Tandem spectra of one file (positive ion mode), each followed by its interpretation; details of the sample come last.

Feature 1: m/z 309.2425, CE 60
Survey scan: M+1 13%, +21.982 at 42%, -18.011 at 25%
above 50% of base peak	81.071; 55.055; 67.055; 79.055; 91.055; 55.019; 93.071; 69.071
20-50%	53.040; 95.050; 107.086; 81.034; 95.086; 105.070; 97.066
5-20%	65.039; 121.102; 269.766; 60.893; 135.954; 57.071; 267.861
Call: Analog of 10-Gingerol (CCCCCCCCCC(O)CC(=O)CCc1ccc(O)c(OC)c1); mass difference -42.0106, -C2H2O. 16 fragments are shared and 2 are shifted. That gives C19H32O3 ([M+H]+). The scaffold is a hypothesis. RT = 10.1 min.
Peak assignments: 121.102: C9H13+; 107.086: C8H11+; 105.070: C8H9+; 97.066: C6H9O+; 95.086: C7H11+; 95.050: C6H7O+; 93.071: C7H9+; 91.055: C7H7+; 81.071: C6H9+; 81.034: C5H5O+; 79.055: C6H7+; 69.071: C5H9+; 67.055: C5H7+; 65.039: C5H5+; 57.071: C4H9+; 55.055: C4H7+; 55.019: C3H3O+; 53.040: C4H5+

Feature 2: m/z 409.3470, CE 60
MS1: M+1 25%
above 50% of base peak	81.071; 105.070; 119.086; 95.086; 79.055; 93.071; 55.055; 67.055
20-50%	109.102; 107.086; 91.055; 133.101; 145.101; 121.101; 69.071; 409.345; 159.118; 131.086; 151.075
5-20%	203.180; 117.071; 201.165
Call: Composition C29H45O+; not identified further. RT = 10.1 min.
Peak assignments: 409.345: precursor; 203.180: C15H23+; 201.165: C15H21+; 159.118: C12H15+; 145.101: C11H13+; 133.101: C10H13+; 131.086: C10H11+; 121.101: C9H13+; 119.086: C9H11+; 117.071: C9H9+; 109.102: C8H13+; 107.086: C8H11+; 105.070: C8H9+; 95.086: C7H11+; 93.071: C7H9+; 91.055: C7H7+; 81.071: C6H9+; 79.055: C6H7+; 69.071: C5H9+; 67.055: C5H7+; 55.055: C4H7+

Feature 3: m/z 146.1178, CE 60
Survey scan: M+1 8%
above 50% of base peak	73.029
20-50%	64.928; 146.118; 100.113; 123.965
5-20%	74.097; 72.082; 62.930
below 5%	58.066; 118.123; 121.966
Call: Composition C7H16NO2+; not identified further. RT = 10.1 min.
Peak assignments: 146.118: precursor; 100.113: C6H14N+; 74.097: C4H12N+; 73.029: C3H5O2+; 72.082: C4H10N+

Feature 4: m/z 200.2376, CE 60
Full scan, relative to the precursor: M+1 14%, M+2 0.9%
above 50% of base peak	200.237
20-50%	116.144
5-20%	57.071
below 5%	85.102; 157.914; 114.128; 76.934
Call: Composition C13H30N+; not identified further. RT = 10.1 min.
Peak assignments: 200.237: precursor; 116.144: C7H18N+; 114.128: C7H16N+; 85.102: C6H13+; 57.071: C4H9+

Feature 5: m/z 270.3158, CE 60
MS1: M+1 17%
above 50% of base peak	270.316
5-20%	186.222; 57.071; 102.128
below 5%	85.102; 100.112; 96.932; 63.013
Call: Composition C18H40N+; not identified further. Likely class: Organonitrogen compounds. RT = 10.2 min.
Peak assignments: 270.316: precursor; 186.222: C12H28N+; 102.128: C6H16N+; 100.112: C6H14N+; 85.102: C6H13+; 57.071: C4H9+

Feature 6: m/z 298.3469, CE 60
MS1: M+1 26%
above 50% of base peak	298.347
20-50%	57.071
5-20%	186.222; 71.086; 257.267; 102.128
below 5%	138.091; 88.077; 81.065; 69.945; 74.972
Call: Composition C20H44N+; not identified further. Likely class: Organonitrogen compounds. RT = 10.3 min.
Peak assignments: 298.347: precursor; 186.222: C12H28N+; 102.128: C6H16N+; 71.086: C5H11+; 57.071: C4H9+

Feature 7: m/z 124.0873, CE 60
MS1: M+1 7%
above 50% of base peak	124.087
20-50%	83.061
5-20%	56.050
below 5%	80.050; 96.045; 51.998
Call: Composition C6H10N3+; not identified further. RT = 10.3 min.
Peak assignments: 124.087: precursor; 83.061: C4H7N2+; 80.050: C5H6N+; 56.050: C3H6N+

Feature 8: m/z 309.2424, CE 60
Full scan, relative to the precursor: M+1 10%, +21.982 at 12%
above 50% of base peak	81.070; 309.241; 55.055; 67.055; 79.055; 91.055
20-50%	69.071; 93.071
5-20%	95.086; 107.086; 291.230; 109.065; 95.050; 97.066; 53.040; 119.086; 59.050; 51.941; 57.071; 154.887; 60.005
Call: Level 3: related to the [M+H]+ ion of 10-Gingerol, CCCCCCCCCC(O)CC(=O)CCc1ccc(O)c(OC)c1, with -C2H2O (-42.0106 Da). (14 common, 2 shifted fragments) Likely C19H32O3, observed as [M+H]+. The link is tentative. RT = 10.3 min.
Peak assignments: 309.241: precursor; 119.086: C9H11+; 109.065: C7H9O+; 107.086: C8H11+; 97.066: C6H9O+; 95.086: C7H11+; 95.050: C6H7O+; 93.071: C7H9+; 91.055: C7H7+; 81.070: C6H9+; 79.055: C6H7+; 69.071: C5H9+; 67.055: C5H7+; 59.050: C3H7O+; 57.071: C4H9+; 55.055: C4H7+; 53.040: C4H5+

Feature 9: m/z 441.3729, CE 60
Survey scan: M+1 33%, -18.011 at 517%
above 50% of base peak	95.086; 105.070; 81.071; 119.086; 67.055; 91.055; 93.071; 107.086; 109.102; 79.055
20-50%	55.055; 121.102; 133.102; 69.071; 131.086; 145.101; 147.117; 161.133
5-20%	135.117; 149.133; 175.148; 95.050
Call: C30H49O2+; most likely C30H48O2 as [M+H]+. No structure assigned. Likely class: Prenol lipids. RT = 10.3 min.
Peak assignments: 175.148: C13H19+; 161.133: C12H17+; 149.133: C11H17+; 147.117: C11H15+; 145.101: C11H13+; 135.117: C10H15+; 133.102: C10H13+; 131.086: C10H11+; 121.102: C9H13+; 119.086: C9H11+; 109.102: C8H13+; 107.086: C8H11+; 105.070: C8H9+; 95.086: C7H11+; 95.050: C6H7O+; 93.071: C7H9+; 91.055: C7H7+; 81.071: C6H9+; 79.055: C6H7+; 69.071: C5H9+; 67.055: C5H7+; 55.055: C4H7+
Structure candidates for C30H48O2 [M+H]+, most likely first: Soyaspongenol C, CC1(C)C=CC2(C)CCC3(C)C(=CCC4C5(C)CCC(O)C(C)(CO)C5CCC43C)C2C1, p=8%; betulone, C=C(C)C1CCC2(CO)CCC3(C)C(CCC4C5(C)CCC(=O)C(C)(C)C5CCC43C)C12, p=8%; allobetulone, CC1(C)CCC23CCC4(C)C(CCC5C6(C)CCC(=O)C(C)(C)C6CCC54C)C2C1OC3, p=6%; not listed, p=78%

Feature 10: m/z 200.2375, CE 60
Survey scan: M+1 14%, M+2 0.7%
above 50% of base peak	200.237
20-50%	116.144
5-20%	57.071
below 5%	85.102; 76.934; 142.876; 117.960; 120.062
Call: Composition C13H30N+; not identified further. RT = 10.3 min.
Peak assignments: 200.237: precursor; 116.144: C7H18N+; 85.102: C6H13+; 57.071: C4H9+

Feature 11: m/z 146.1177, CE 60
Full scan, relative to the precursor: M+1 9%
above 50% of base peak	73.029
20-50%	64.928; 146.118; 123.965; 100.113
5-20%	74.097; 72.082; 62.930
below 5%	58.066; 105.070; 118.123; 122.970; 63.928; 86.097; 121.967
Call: Composition C7H16NO2+; not identified further. RT = 10.3 min.
Peak assignments: 146.118: precursor; 100.113: C6H14N+; 74.097: C4H12N+; 73.029: C3H5O2+; 72.082: C4H10N+

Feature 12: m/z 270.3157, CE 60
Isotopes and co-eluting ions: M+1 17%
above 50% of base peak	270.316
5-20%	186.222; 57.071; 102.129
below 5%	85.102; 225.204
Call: Composition C18H40N+; not identified further. RT = 10.4 min.
Peak assignments: 270.316: precursor; 186.222: C12H28N+; 102.129: C6H16N+; 85.102: C6H13+; 57.071: C4H9+

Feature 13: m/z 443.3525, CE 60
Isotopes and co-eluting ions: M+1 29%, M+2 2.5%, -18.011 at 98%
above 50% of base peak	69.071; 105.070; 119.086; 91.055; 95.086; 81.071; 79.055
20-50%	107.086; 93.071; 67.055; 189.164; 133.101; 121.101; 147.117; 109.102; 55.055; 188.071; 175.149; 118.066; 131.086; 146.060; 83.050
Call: Composition C29H47O3+; not identified further. RT = 10.4 min.
Peak assignments: 189.164: C14H21+; 175.149: C13H19+; 147.117: C11H15+; 133.101: C10H13+; 131.086: C10H11+; 121.101: C9H13+; 119.086: C9H11+; 109.102: C8H13+; 107.086: C8H11+; 105.070: C8H9+; 95.086: C7H11+; 93.071: C7H9+; 91.055: C7H7+; 83.050: C5H7O+; 81.071: C6H9+; 79.055: C6H7+; 69.071: C5H9+; 67.055: C5H7+; 55.055: C4H7+

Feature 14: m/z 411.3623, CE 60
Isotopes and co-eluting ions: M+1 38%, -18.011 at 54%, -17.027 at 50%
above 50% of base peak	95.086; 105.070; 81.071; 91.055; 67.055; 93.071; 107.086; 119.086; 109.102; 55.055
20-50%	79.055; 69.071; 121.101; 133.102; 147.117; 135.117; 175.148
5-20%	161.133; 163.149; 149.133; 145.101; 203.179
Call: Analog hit: Protopanaxadiol | CC(C)=CCCC(C)(O)C1CCC2(C)C1C(O)CC1C3(C)CCC(O)C(C)(C)C3CCC12C | [M+H-2H2O]+ | delta -14.0157 | -CH2. (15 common, 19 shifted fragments) That gives C29H47O+. Treat the relationship as a lead only. RT = 10.4 min.
Peak assignments: 163.149: C12H19+; 161.133: C12H17+; 149.133: C11H17+; 147.117: C11H15+; 145.101: C11H13+; 135.117: C10H15+; 133.102: C10H13+; 121.101: C9H13+; 119.086: C9H11+; 109.102: C8H13+; 107.086: C8H11+; 105.070: C8H9+; 95.086: C7H11+; 93.071: C7H9+; 91.055: C7H7+; 81.071: C6H9+; 79.055: C6H7+; 69.071: C5H9+; 67.055: C5H7+; 55.055: C4H7+

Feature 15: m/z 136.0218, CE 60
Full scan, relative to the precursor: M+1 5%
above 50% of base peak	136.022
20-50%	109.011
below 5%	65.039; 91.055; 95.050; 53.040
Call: Composition C7H6NS+; not identified further. Likely class: Benzothiazoles. RT = 10.4 min.
Peak assignments: 136.022: precursor; 109.011: C6H5S+; 65.039: C5H5+

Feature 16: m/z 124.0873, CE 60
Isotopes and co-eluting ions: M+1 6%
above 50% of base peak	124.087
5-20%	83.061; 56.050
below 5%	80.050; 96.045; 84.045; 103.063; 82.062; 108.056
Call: Composition C6H10N3+; not identified further. RT = 10.5 min.
Peak assignments: 124.087: precursor; 108.056: C5H6N3+; 83.061: C4H7N2+; 80.050: C5H6N+; 56.050: C3H6N+

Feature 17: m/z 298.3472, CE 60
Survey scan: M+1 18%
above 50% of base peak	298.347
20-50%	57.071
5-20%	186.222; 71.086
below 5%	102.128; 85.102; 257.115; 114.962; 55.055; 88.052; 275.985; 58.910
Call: Composition C20H44N+; not identified further. Likely class: Organonitrogen compounds. RT = 10.5 min.
Peak assignments: 298.347: precursor; 186.222: C12H28N+; 102.128: C6H16N+; 85.102: C6H13+; 71.086: C5H11+; 57.071: C4H9+; 55.055: C4H7+

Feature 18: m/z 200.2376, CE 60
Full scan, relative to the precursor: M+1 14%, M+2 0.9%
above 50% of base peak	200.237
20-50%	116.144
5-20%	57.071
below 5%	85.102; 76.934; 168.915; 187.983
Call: Composition C13H30N+; not identified further. Likely class: Organonitrogen compounds. RT = 10.5 min.
Peak assignments: 200.237: precursor; 116.144: C7H18N+; 85.102: C6H13+; 57.071: C4H9+

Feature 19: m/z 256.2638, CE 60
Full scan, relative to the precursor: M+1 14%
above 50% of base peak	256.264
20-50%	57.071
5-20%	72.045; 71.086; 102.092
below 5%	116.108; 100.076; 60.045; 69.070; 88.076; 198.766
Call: C16H34NO+; most likely C16H33NO as [M+H]+. No structure assigned. RT = 10.5 min.
Peak assignments: 256.264: precursor; 116.108: C6H14NO+; 102.092: C5H12NO+; 100.076: C5H10NO+; 88.076: C4H10NO+; 72.045: C3H6NO+; 71.086: C5H11+; 69.070: C5H9+; 60.045: C2H6NO+; 57.071: C4H9+
Structure candidates for C16H33NO [M+H]+, most likely first: N,N-dimethyltetradecanamide, CCCCCCCCCCCCCC(=O)N(C)C, p=30%; not listed, p=70%

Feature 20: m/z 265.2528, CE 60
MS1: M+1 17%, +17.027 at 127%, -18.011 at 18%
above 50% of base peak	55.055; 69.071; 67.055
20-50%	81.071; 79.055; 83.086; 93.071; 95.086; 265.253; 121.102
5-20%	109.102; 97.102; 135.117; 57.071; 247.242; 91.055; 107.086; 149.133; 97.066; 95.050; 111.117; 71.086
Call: Composition C18H33O+; not identified further. RT = 10.5 min.
Peak assignments: 265.253: precursor; 149.133: C11H17+; 135.117: C10H15+; 121.102: C9H13+; 111.117: C8H15+; 109.102: C8H13+; 107.086: C8H11+; 97.102: C7H13+; 97.066: C6H9O+; 95.086: C7H11+; 95.050: C6H7O+; 93.071: C7H9+; 91.055: C7H7+; 83.086: C6H11+; 81.071: C6H9+; 79.055: C6H7+; 71.086: C5H11+; 69.071: C5H9+; 67.055: C5H7+; 57.071: C4H9+; 55.055: C4H7+

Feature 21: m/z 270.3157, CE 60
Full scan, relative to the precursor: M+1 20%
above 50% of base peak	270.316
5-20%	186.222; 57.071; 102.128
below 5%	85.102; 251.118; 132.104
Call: Composition C18H40N+; not identified further. RT = 10.6 min.
Peak assignments: 270.316: precursor; 186.222: C12H28N+; 102.128: C6H16N+; 85.102: C6H13+; 57.071: C4H9+

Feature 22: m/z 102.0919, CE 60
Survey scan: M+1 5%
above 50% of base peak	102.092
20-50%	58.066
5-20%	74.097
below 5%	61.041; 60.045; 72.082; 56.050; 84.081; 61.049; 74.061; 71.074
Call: Composition C5H12NO+; not identified further. RT = 10.6 min.
Peak assignments: 102.092: precursor; 74.097: C4H12N+; 60.045: C2H6NO+; 58.066: C3H8N+

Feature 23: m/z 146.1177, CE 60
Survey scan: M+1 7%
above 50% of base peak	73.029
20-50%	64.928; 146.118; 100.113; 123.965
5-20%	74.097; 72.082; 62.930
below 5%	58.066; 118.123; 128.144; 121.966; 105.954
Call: Composition C7H16NO2+; not identified further. RT = 10.6 min.
Peak assignments: 146.118: precursor; 100.113: C6H14N+; 74.097: C4H12N+; 73.029: C3H5O2+; 72.082: C4H10N+

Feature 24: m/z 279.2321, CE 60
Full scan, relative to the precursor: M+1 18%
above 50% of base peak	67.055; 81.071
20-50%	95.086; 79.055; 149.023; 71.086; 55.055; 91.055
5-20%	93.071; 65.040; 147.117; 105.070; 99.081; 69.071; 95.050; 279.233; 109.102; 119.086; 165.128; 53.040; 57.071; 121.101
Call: Composition C18H31O2+; not identified further. Likely class: Fatty Acyls. RT = 10.6 min.
Peak assignments: 279.233: precursor; 165.128: C11H17O+; 147.117: C11H15+; 121.101: C9H13+; 119.086: C9H11+; 109.102: C8H13+; 105.070: C8H9+; 99.081: C6H11O+; 95.086: C7H11+; 95.050: C6H7O+; 93.071: C7H9+; 91.055: C7H7+; 81.071: C6H9+; 79.055: C6H7+; 71.086: C5H11+; 69.071: C5H9+; 67.055: C5H7+; 65.040: C5H5+; 57.071: C4H9+; 55.055: C4H7+; 53.040: C4H5+

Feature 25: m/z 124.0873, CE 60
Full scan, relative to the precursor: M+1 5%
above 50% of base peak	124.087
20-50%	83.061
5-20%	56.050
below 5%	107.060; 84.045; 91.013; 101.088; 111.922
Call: Composition C6H10N3+; not identified further. RT = 10.7 min.
Peak assignments: 124.087: precursor; 83.061: C4H7N2+; 56.050: C3H6N+

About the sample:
Species: Rattus norvegicus
Instrument: Thermo Q Exactive Orbitrap
Sample metadata: health: healthy control; treatment: normal saline (control); material: feces; concentration: 0.90%; chromatography: Reversed phase; ACQUITY UPLC HSS T3 (100 x 2.1mm, 1.8um); duration: 2 weeks
Title: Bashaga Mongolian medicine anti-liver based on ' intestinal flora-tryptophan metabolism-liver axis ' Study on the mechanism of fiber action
